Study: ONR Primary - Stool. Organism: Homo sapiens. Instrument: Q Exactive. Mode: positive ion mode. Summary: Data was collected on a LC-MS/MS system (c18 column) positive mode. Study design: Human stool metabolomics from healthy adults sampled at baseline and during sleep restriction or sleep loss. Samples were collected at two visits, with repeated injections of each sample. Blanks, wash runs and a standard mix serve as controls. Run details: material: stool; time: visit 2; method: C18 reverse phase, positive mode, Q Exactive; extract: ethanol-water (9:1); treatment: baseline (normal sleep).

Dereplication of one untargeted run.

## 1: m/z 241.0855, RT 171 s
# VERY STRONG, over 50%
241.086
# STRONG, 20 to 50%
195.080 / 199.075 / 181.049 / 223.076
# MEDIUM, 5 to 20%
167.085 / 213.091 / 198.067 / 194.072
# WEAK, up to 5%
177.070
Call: The ion is C15H13O3+. (p = 1.00).
Peak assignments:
167.085 C13H11+
177.070 C14H9+
194.072 C14H10O+•
195.080 C14H11O+
198.067 C13H10O2+•
199.075 C13H11O2+
213.091 C14H13O2+
223.076 C15H11O2+
241.086 precursor
Ranked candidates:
Flavidin, Oc1cc2c3c(c1)COc1cc(O)cc(c1-3)CC2 as [M+H]+: 19%
1-phenyl-3,4-dihydro-1H-isochromene-5,8-dione, O=C1C=CC(=O)C2=C1CCOC2c1ccccc1 as [M+H]+: 7%
Beijinchrome D, CC(=O)c1c(O)cc2cccc3c2c1CC(C)(O)O3 as [M+H-H2O]+: 6%
Chrysophanol-9-anthrone, Cc1cc(O)c2c(c1)Cc1cccc(O)c1C2=O as [M+H]+: 5%
not listed: 63%

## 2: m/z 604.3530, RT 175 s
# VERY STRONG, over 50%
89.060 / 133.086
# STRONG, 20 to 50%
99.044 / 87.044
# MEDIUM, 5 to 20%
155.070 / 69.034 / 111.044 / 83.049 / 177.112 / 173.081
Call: Likely formula C26H50O14 ([M+NH4]+, ion C26H54NO14+). (p = 0.94).
Peak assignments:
69.034 C4H5O+
83.049 C5H7O+
87.044 C4H7O2+
89.060 C4H9O2+
99.044 C5H7O2+
111.044 C6H7O2+
133.086 C6H13O3+
155.070 C8H11O3+
173.081 C8H13O4+
177.112 C8H17O4+

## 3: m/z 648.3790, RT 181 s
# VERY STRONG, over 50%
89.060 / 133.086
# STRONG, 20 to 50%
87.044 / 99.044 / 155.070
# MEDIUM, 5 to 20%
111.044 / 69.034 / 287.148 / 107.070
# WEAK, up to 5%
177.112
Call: Likely formula C28H54O15 ([M+NH4]+, ion C28H58NO15+). (p = 0.93).
Peak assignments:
69.034 C4H5O+
87.044 C4H7O2+
89.060 C4H9O2+
99.044 C5H7O2+
107.070 C4H11O3+
111.044 C6H7O2+
133.086 C6H13O3+
155.070 C8H11O3+
177.112 C8H17O4+
287.148 C14H23O6+
Ranked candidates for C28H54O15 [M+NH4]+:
OCCOCCOCCOCCOCCOCCOC1COC2C(OCCOCCOCCOCCOCCO)COC12 (in silico): 14%
not listed: 86%

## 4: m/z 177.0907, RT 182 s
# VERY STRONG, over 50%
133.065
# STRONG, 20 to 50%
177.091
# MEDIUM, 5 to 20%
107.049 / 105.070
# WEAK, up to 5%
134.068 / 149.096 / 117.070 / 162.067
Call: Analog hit: Enterolactone | O=C1OCC(Cc2cccc(O)c2)C1Cc1cccc(O)c1 | [M+H-H2O]+ | delta -104.0262 | -C7H4O. Ion formula C11H13O2+. Treat the relationship as a lead only.
Peak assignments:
105.070 C8H9+
107.049 C7H7O+
133.065 C9H9O+
177.091 precursor

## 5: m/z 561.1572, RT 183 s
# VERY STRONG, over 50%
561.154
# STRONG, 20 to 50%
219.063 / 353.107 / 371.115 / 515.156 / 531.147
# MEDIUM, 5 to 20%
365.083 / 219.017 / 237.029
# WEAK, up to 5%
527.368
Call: Likely formula C25H30O13 ([M+Na]+, ion C25H30NaO13+). (p = 0.95).
Peak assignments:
219.063 C10H12NaO4+
353.107 C13H21O11+
531.147 C24H28NaO12+
561.154 precursor
